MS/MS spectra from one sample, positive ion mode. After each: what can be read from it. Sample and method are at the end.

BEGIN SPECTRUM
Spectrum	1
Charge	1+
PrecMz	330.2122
87.045 (I=10) C4H7O2+
89.060 (I=100) C4H9O2+
99.045 (I=4)
101.060 (I=65) C5H9O2+
107.071 (I=7) C4H11O3+
119.071 (I=4)
133.086 (I=54)
145.086 (I=42) C7H13O3+
151.097 (I=16) C6H15O4+
163.097 (I=12) C7H15O4+
195.123 (I=5) C8H19O5+
207.123 (I=13)
295.118 (I=5)
313.186 (I=60) C13H29O8+ loss of NH3
END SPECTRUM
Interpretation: Likely formula C13H28O8 ([M+NH4]+, ion C13H32NO8+). Elutes at 167 s.
Structure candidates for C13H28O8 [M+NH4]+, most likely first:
OCCOCCOCCOCC(O)COCCOCCO (in silico) (7%)
OCCOCCOCCOCCOCC(O)COCCO (in silico) (4%)
pentaerythritol ethoxylate (3/4 EO/OH), OCCOCC(COCCO)(COCCO)COCCO (3%)
none of these (86%)

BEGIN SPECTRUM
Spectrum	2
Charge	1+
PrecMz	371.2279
80.949 (I=16)
82.945 (I=2)
87.045 (I=5) C4H7O2+
89.060 (I=100) C4H9O2+ (*CCOCCO)
133.086 (I=56)
138.906 (I=2)
177.113 (I=9) C8H17O4+ (*CCOCCOCCOCCO)
196.866 (I=3)
336.111 (I=2)
354.121 (I=2)
371.232 (I=2) C16H35O9+ precursor
END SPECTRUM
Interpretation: Best structure, with high confidence: Octaethylene glycol, OCCOCCOCCOCCOCCOCCOCCOCCO (C16H34O9, [M+H]+). Elutes at 49 s.
Structure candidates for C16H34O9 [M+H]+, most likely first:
Octaethylene glycol, OCCOCCOCCOCCOCCOCCOCCOCCO (91%)
none of these (9%)

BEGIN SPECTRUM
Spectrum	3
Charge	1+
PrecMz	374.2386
89.060 (I=100) C4H9O2+
101.060 (I=34) C5H9O2+
133.086 (I=67)
145.086 (I=27) C7H13O3+
195.123 (I=32) C8H19O5+
275.092 (I=13)
293.102 (I=13)
303.087 (I=9)
311.076 (I=9)
321.098 (I=18)
339.072 (I=10)
339.108 (I=19)
357.119 (I=10)
357.212 (I=40)
END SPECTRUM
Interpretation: Likely formula C15H32O9 ([M+NH4]+, ion C15H36NO9+). Class: Glycerolipids. Elutes at 69 s.

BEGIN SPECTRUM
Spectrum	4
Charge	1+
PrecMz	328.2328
89.060 (I=100) C4H9O2+
90.064 (I=11)
103.039 (I=9) C4H7O3+
133.086 (I=68)
134.089 (I=9)
177.112 (I=18) C8H17O4+
195.124 (I=5) C8H19O5+
283.175 (I=78) C12H27O7+ loss of C2H7N
292.082 (I=5)
292.119 (I=7)
293.104 (I=6)
310.093 (I=8)
310.131 (I=10)
311.120 (I=7)
END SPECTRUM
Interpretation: Likely formula C14H30O7 ([M+NH4]+, ion C14H34NO7+). Class: Organooxygen compounds. Elutes at 130 s.

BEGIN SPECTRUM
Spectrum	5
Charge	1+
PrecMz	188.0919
83.050 (I=22) C5H7O+
84.045 (I=100) C4H6NO+
85.029 (I=19) C4H5O2+
86.061 (I=14) C4H8NO+
110.060 (I=19) C6H8NO+ loss of C2H6O3
111.044 (I=37) C6H7O2+ loss of C2H7NO2
114.055 (I=16) C5H8NO2+ loss of C3H6O2
118.065 (I=22)
126.055 (I=81) C6H8NO2+ loss of C2H6O2
128.071 (I=69) C6H10NO2+ loss of C2H4O2
146.060 (I=72)
146.081 (I=23)
170.081 (I=25) C8H12NO3+ loss of H2O
188.092 (I=25) C8H14NO4+ precursor
END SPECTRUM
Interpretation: The ion is C8H14NO4+. Elutes at 63 s.

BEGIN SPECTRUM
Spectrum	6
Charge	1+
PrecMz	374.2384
87.045 (I=8) C4H7O2+
89.060 (I=100) C4H9O2+
101.060 (I=32) C5H9O2+
133.086 (I=68)
145.086 (I=30) C7H13O3+
151.097 (I=8) C6H15O4+
163.097 (I=5) C7H15O4+
177.112 (I=8) C8H17O4+
195.123 (I=10) C8H19O5+
207.123 (I=8)
293.101 (I=7)
321.096 (I=8)
339.107 (I=10)
357.212 (I=38) C15H33O9+ loss of NH3
END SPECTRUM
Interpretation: Likely formula C15H32O9 ([M+NH4]+, ion C15H36NO9+). Elutes at 161 s.

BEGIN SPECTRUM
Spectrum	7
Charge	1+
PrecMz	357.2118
87.045 (I=9) C4H7O2+
89.060 (I=100) C4H9O2+
101.060 (I=25) C5H9O2+
133.086 (I=74)
145.086 (I=21) C7H13O3+
151.096 (I=7) C6H15O4+
261.089 (I=7)
275.093 (I=7)
293.105 (I=7)
321.097 (I=9)
322.094 (I=6)
339.114 (I=9)
340.101 (I=7)
357.217 (I=11) C15H33O9+ precursor
END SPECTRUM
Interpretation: Likely formula C15H32O9 ([M+H]+, ion C15H33O9+). Elutes at 150 s.

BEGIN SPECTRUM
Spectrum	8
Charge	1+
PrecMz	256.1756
89.060 (I=100) C4H9O2+ (*CCOCCO)
107.071 (I=2)
133.086 (I=65)
151.097 (I=6) C6H15O4+ (*OCCOCCOCCO)
177.112 (I=8) C8H17O4+ (*CCOCCOCCOCCO)
195.123 (I=4) C8H19O5+ (*OCCOCCOCCOCCO)
238.104 (I=3)
239.149 (I=61) C10H23O6+ loss of NH3
END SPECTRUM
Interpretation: Best structure, with high confidence: pentaethylene glycol, OCCOCCOCCOCCOCCO (C10H22O6, [M+NH4]+). Elutes at 77 s.
Structure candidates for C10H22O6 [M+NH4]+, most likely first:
pentaethylene glycol, OCCOCCOCCOCCOCCO (91%)
none of these (9%)

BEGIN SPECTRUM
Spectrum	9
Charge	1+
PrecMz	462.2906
87.045 (I=8) C4H7O2+
89.060 (I=100) C4H9O2+
101.060 (I=16) C5H9O2+
133.086 (I=75)
145.086 (I=18) C7H13O3+
151.096 (I=4)
177.112 (I=14) C8H17O4+
189.112 (I=4)
195.123 (I=7) C8H19O5+
239.149 (I=6)
283.175 (I=11) C12H27O7+
409.108 (I=5)
427.124 (I=4)
445.265 (I=21) C19H41O11+ loss of NH3
END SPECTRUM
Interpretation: Likely formula C19H40O11 ([M+NH4]+, ion C19H44NO11+). Elutes at 156 s.

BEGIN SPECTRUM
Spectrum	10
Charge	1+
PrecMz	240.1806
89.060 (I=100) C4H9O2+
90.064 (I=40)
103.040 (I=5) C4H7O3+
107.071 (I=6) C4H11O3+
133.086 (I=42)
134.089 (I=23)
151.097 (I=8) C6H15O4+ loss of C4H11NO
177.112 (I=7) C8H17O4+ loss of C2H9NO
178.117 (I=2)
195.123 (I=74) C8H19O5+ loss of C2H7N
204.102 (I=3)
222.076 (I=6)
222.112 (I=5)
222.149 (I=5)
END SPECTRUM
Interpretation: Likely formula C10H22O5 ([M+NH4]+, ion C10H26NO5+). Elutes at 78 s.
Structure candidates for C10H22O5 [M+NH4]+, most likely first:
3,6,9,12-Tetraoxatetradecan-1-ol, CCOCCOCCOCCOCCO (43%)
none of these (57%)

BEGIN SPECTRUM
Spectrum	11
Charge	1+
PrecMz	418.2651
87.045 (I=9) C4H7O2+
89.060 (I=100) C4H9O2+
101.060 (I=25) C5H9O2+
133.086 (I=77)
145.086 (I=25) C7H13O3+
151.097 (I=5) C6H15O4+
177.112 (I=13) C8H17O4+
195.123 (I=9) C8H19O5+
239.149 (I=19) C10H23O6+
319.082 (I=6)
337.093 (I=6)
365.083 (I=6)
383.094 (I=8)
401.238 (I=27) C17H37O10+ loss of NH3
END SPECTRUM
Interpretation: Likely formula C17H36O10 ([M+NH4]+, ion C17H40NO10+). Elutes at 58 s.

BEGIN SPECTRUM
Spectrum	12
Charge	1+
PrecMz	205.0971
118.065 (I=13) C8H8N+ loss of C3H5NO2
132.081 (I=6) C9H10N+ loss of C2H3NO2
144.081 (I=15) C10H10N+ loss of CH3NO2
146.060 (I=89) C9H8NO+ loss of C2H5NO
159.092 (I=9) C10H11N2+ loss of CH2O2
170.060 (I=5) C11H8NO+ loss of H2O + NH3
188.071 (I=100) C11H10NO2+ loss of NH3
205.099 (I=4) C11H13N2O2+ precursor
END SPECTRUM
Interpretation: C11H12N2O2, seen as [M+H]+. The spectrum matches Tryptophan, NC(Cc1c[nH]c2ccccc12)C(=O)O (MSI level 2). The isomer O=C(O)CNCc1c[nH]c2ccccc12 fits about as well. Elutes at 164 s.

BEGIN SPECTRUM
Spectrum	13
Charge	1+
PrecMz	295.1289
86.097 (I=7) C5H12N+
120.081 (I=23) C8H10N+
123.080 (I=7)
124.076 (I=6) C7H10NO+
136.076 (I=10) C8H10NO+
231.113 (I=6) C13H15N2O2+ loss of CH2O2 + H2O
232.097 (I=7) C13H14NO3+ loss of CH5NO2
233.129 (I=8) C13H17N2O2+ loss of CH2O3
249.124 (I=13) C13H17N2O3+ loss of CH2O2
250.108 (I=6) C13H16NO4+ loss of CH3NO
259.106 (I=6)
277.118 (I=38) C14H17N2O4+ loss of H2O
278.103 (I=8) C14H16NO5+ loss of NH3
295.129 (I=100) C14H19N2O5+ precursor
END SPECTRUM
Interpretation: The ion is C14H19N2O5+. Elutes at 126 s.

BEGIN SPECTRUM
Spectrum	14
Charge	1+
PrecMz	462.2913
87.045 (I=7) C4H7O2+
89.060 (I=100) C4H9O2+
101.060 (I=17)
133.086 (I=77)
145.086 (I=21)
151.097 (I=3)
177.112 (I=14) C8H17O4+
189.113 (I=4)
195.123 (I=7)
207.123 (I=4)
239.149 (I=5)
251.149 (I=4)
283.175 (I=7)
445.265 (I=19) C19H41O11+ loss of NH3
END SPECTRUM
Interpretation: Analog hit: undecaethylene glycol | OCCOCCOCCOCCOCCOCCOCCOCCOCCOCCOCCO | [M+NH4]+ | delta -58.0419 | -C3H6O. So [M+NH4]+ of C19H40O11. Treat the relationship as a lead only. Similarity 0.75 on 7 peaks. Elutes at 57 s.

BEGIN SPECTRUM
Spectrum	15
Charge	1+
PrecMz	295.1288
120.081 (I=14) C8H10N+
133.101 (I=6)
136.076 (I=7) C8H10NO+
203.107 (I=5) C13H15O2+ loss of CH4N2O3
232.097 (I=9) C13H14NO3+ loss of CH5NO2
235.107 (I=5)
249.127 (I=10)
250.109 (I=7) C13H16NO4+ loss of CH3NO
251.141 (I=5) C13H19N2O3+ loss of CO2
259.108 (I=6) C14H15N2O3+ loss of 2 H2O
277.082 (I=8)
277.119 (I=37) C14H17N2O4+ loss of H2O
278.099 (I=9)
295.130 (I=100) C14H19N2O5+ precursor
END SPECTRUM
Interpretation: The ion is C14H19N2O5+. Elutes at 87 s.

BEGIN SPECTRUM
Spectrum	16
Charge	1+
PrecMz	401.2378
87.045 (I=7) C4H7O2+
89.060 (I=100) C4H9O2+
99.045 (I=5) C5H7O2+
101.060 (I=22) C5H9O2+
133.086 (I=70)
145.086 (I=17) C7H13O3+
177.113 (I=6) C8H17O4+
195.122 (I=6) C8H19O5+
301.107 (I=6)
319.118 (I=6)
320.118 (I=6)
337.130 (I=5)
348.113 (I=7)
366.126 (I=8)
END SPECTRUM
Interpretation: Likely formula C17H36O10 ([M+H]+, ion C17H37O10+). Elutes at 174 s.

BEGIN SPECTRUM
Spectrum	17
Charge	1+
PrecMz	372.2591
89.060 (I=100) C4H9O2+
133.086 (I=87)
177.112 (I=20) C8H17O4+
195.123 (I=16) C8H19O5+
263.091 (I=10)
291.088 (I=14)
309.095 (I=13)
319.119 (I=13)
327.202 (I=55) C14H31O8+ loss of C2H7N
336.109 (I=12)
337.093 (I=19)
337.130 (I=12)
354.118 (I=21)
355.101 (I=18)
END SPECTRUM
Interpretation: Likely formula C16H34O8 ([M+NH4]+, ion C16H38NO8+). Elutes at 133 s.
Structure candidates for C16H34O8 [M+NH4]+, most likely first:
CCOCCOCCOCCOCCOCCOCCOCCO (20%)
none of these (80%)

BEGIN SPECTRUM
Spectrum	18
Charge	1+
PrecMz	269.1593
83.050 (I=5) C5H7O+
87.045 (I=8) C4H7O2+
89.060 (I=100) C4H9O2+
101.060 (I=86) C5H9O2+
107.071 (I=15) C4H11O3+
119.071 (I=5) C5H11O3+
133.086 (I=21)
145.086 (I=36) C7H13O3+
151.097 (I=13) C6H15O4+
163.097 (I=17) C7H15O4+
207.123 (I=5) C9H19O5+ loss of C2H6O2
251.104 (I=7)
251.140 (I=6)
269.155 (I=46)
END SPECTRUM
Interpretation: Likely formula C11H24O7 ([M+H]+, ion C11H25O7+). Class: Glycerolipids. Elutes at 139 s.
Structure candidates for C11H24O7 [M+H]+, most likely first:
1,3-bis[2-(2-hydroxyethoxy)ethoxy]propan-2-ol, OCCOCCOCC(O)COCCOCCO (15%)
OCCOCCOCCOCC(O)COCCO (in silico) (8%)
OCCOCCOCCOCCOCC(O)CO (8%)
2-[2-[1,3-bis(2-hydroxyethoxy)propan-2-yloxy]ethoxy]ethanol, OCCOCCOC(COCCO)COCCO (4%)
none of these (65%)

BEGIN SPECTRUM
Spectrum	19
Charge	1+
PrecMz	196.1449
83.061 (I=5) C4H7N2+
97.077 (I=10) C5H9N2+ loss of C5H9NO
111.092 (I=6) C6H11N2+ loss of C4H7NO
123.092 (I=5) C7H11N2+ loss of C3H7NO
124.087 (I=7) C6H10N3+ loss of C4H8O
125.108 (I=10) C7H13N2+ loss of C3H5NO
137.108 (I=7) C8H13N2+ loss of C2H5NO
151.124 (I=6) C9H15N2+ loss of CH3NO
153.102 (I=5) C8H13N2O+ loss of C2H5N
154.087 (I=6)
169.134 (I=8) C9H17N2O+ loss of HCN
169.170 (I=6)
178.135 (I=8) C10H16N3+ loss of H2O
196.145 (I=100) C10H18N3O+ precursor
END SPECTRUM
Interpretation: Tentative composition C10H18N3O+. Elutes at 29 s.

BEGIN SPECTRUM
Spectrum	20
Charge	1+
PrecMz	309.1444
124.076 (I=6) C7H10NO+
173.096 (I=5) C12H13O+
246.076 (I=5) C13H12NO4+ loss of C2H9NO
246.112 (I=7) C14H16NO3+ loss of CH5NO2
247.145 (I=5) C14H19N2O2+ loss of CH2O3
263.101 (I=8)
263.139 (I=10) C14H19N2O3+ loss of CH2O2
273.122 (I=8)
274.108 (I=5) C15H16NO4+ loss of H2O + NH3
291.098 (I=23)
291.134 (I=37) C15H19N2O4+ loss of H2O
292.082 (I=6)
292.119 (I=10) C15H18NO5+ loss of NH3
309.145 (I=100) C15H21N2O5+ precursor
END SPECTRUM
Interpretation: The ion is C15H21N2O5+. Elutes at 147 s.

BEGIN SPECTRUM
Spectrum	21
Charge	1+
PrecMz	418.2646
87.045 (I=9) C4H7O2+
89.060 (I=100) C4H9O2+
101.060 (I=25) C5H9O2+
133.086 (I=81)
145.086 (I=21) C7H13O3+
177.113 (I=13) C8H17O4+
195.123 (I=10) C8H19O5+
239.149 (I=22) C10H23O6+
319.118 (I=9)
337.091 (I=11)
347.113 (I=8)
365.085 (I=12)
383.093 (I=14)
401.238 (I=29)
END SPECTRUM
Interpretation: Likely formula C17H36O10 ([M+NH4]+, ion C17H40NO10+). Elutes at 132 s.

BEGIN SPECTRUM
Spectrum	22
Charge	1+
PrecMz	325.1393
124.076 (I=9) C7H10NO+
215.106 (I=8)
218.117 (I=11)
220.097 (I=8) C12H14NO3+
243.100 (I=8)
261.125 (I=12) C14H17N2O3+ loss of CH2O2 + H2O
262.107 (I=16)
279.135 (I=20) C14H19N2O4+ loss of CH2O2
289.117 (I=14)
290.103 (I=12) C15H16NO5+ loss of H2O + NH3
307.090 (I=11)
307.129 (I=51) C15H19N2O5+ loss of H2O
308.111 (I=16)
325.140 (I=100) C15H21N2O6+ precursor
END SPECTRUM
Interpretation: The ion is C15H21N2O6+. Elutes at 152 s.

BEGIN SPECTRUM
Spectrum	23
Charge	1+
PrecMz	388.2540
87.045 (I=4) C4H7O2+
89.060 (I=100) C4H9O2+ (*CCOCCO)
133.086 (I=70)
177.112 (I=17) C8H17O4+ (*CCOCCOCCOCCO)
221.138 (I=3)
239.149 (I=6) C10H23O6+ (*OCCOCCOCCOCCOCCO)
283.175 (I=3)
327.201 (I=3)
371.228 (I=21) C16H35O9+ loss of NH3
END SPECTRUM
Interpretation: Best structure, with high confidence: Octaethylene glycol, OCCOCCOCCOCCOCCOCCOCCOCCO (C16H34O9, [M+NH4]+). Elutes at 150 s.
Structure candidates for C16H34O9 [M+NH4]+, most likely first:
Octaethylene glycol, OCCOCCOCCOCCOCCOCCOCCOCCO (90%)
none of these (10%)

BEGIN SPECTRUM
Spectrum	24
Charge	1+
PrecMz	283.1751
87.045 (I=3) C4H7O2+
89.060 (I=100) C4H9O2+ (*CCOCCO)
133.086 (I=46)
177.112 (I=7) C8H17O4+ (*CCOCCOCCOCCO)
239.149 (I=2) C10H23O6+ loss of C2H4O
283.172 (I=10)
END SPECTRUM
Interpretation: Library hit: Hexaethylene glycol; C12H26O7; [M+H]+; OCCOCCOCCOCCOCCOCCO. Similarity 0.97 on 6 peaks. Elutes at 128 s.

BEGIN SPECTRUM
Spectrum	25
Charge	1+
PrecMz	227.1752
79.055 (I=3) C6H7+
95.049 (I=1) C6H7O+
96.081 (I=22) C6H10N+
97.065 (I=2) C6H9O+
100.113 (I=11) C6H14N+
113.108 (I=4) C6H13N2+
114.092 (I=17) C6H12NO+
121.065 (I=2) C8H9O+
135.080 (I=1) C9H11O+ loss of C3H12N2O
163.075 (I=2)
167.070 (I=2)
181.086 (I=2)
209.165 (I=25) C12H21N2O+ loss of H2O
227.175 (I=100) C12H23N2O2+ precursor
END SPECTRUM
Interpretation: The ion is C12H23N2O2+. Elutes at 150 s.

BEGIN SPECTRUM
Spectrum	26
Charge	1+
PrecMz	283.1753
87.045 (I=2) C4H7O2+
89.060 (I=100) C4H9O2+ (*CCOCCO)
133.086 (I=44)
177.112 (I=7) C8H17O4+ (*CCOCCOCCOCCO)
265.082 (I=2)
265.118 (I=4)
283.171 (I=13)
END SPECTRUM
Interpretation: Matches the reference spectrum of Hexaethylene glycol. Formula C12H26O7, ion [M+H]+, structure OCCOCCOCCOCCOCCOCCO. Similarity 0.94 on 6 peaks. Elutes at 62 s.

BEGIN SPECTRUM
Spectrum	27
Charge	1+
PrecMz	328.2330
87.045 (I=9) C4H7O2+
89.060 (I=100) C4H9O2+
90.064 (I=10)
103.039 (I=12) C4H7O3+
133.086 (I=65)
177.112 (I=21) C8H17O4+
264.088 (I=8)
264.124 (I=9)
283.175 (I=73) C12H27O7+ loss of C2H7N
292.084 (I=7)
292.119 (I=14)
310.093 (I=17)
310.130 (I=21)
311.120 (I=12)
END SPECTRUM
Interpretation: Likely formula C14H30O7 ([M+NH4]+, ion C14H34NO7+). Elutes at 81 s.

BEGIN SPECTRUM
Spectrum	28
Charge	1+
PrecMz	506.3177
87.045 (I=11) C4H7O2+
89.060 (I=100) C4H9O2+
99.045 (I=4)
101.060 (I=15)
133.086 (I=92)
145.086 (I=18)
159.082 (I=3)
177.112 (I=16) C8H17O4+
189.113 (I=5)
195.123 (I=6)
239.149 (I=5)
283.175 (I=3)
327.201 (I=12)
489.291 (I=15) C21H45O12+ loss of NH3
END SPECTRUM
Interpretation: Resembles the [M+NH4]+ spectrum of undecaethylene glycol (OCCOCCOCCOCCOCCOCCOCCOCCOCCOCCOCCO, m/z 520.3328); the precursor differs by -CH2. Ion C21H48NO12+, neutral C21H44O12. Treat the relationship as a lead only. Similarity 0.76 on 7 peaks. Elutes at 58 s.

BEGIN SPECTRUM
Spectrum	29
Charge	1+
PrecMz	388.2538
87.045 (I=4)
89.060 (I=100) C4H9O2+ (*CCOCCO)
133.086 (I=69)
177.112 (I=17) C8H17O4+ (*CCOCCOCCOCCO)
221.138 (I=2)
239.149 (I=6) C10H23O6+ (*OCCOCCOCCOCCOCCO)
283.175 (I=3)
327.201 (I=3)
371.227 (I=20)
END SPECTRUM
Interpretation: Best structure, with high confidence: Octaethylene glycol, OCCOCCOCCOCCOCCOCCOCCOCCO (C16H34O9, [M+NH4]+). Elutes at 174 s.
Structure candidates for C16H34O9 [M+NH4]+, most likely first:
Octaethylene glycol, OCCOCCOCCOCCOCCOCCOCCOCCO (91%)
none of these (9%)

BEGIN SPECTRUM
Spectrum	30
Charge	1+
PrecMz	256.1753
89.060 (I=100) C4H9O2+ (*CCOCCO)
107.071 (I=2)
133.086 (I=66)
151.097 (I=6) C6H15O4+ (*OCCOCCOCCO)
177.112 (I=8) C8H17O4+ (*CCOCCOCCOCCO)
195.123 (I=4) C8H19O5+ (*OCCOCCOCCOCCO)
239.149 (I=66) C10H23O6+ loss of NH3
END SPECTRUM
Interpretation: Best structure, with high confidence: pentaethylene glycol, OCCOCCOCCOCCOCCO (C10H22O6, [M+NH4]+). Elutes at 150 s.
Structure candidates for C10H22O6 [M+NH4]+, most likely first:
pentaethylene glycol, OCCOCCOCCOCCOCCO (91%)
none of these (9%)

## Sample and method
Source given for the study: environmental samples
Mass spectrometer: Q Exactive
Preparation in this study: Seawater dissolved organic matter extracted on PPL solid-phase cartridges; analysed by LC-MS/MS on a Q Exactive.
This injection: material: seawater dissolved organic matter (PPL extract); extract: PPL solid phase extraction; setting: coastal survey (MBHUI)
Dataset: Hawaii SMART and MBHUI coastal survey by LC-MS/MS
Keywords: DOM, Hawaii, Non-targeted LC-MS/MS
MassIVE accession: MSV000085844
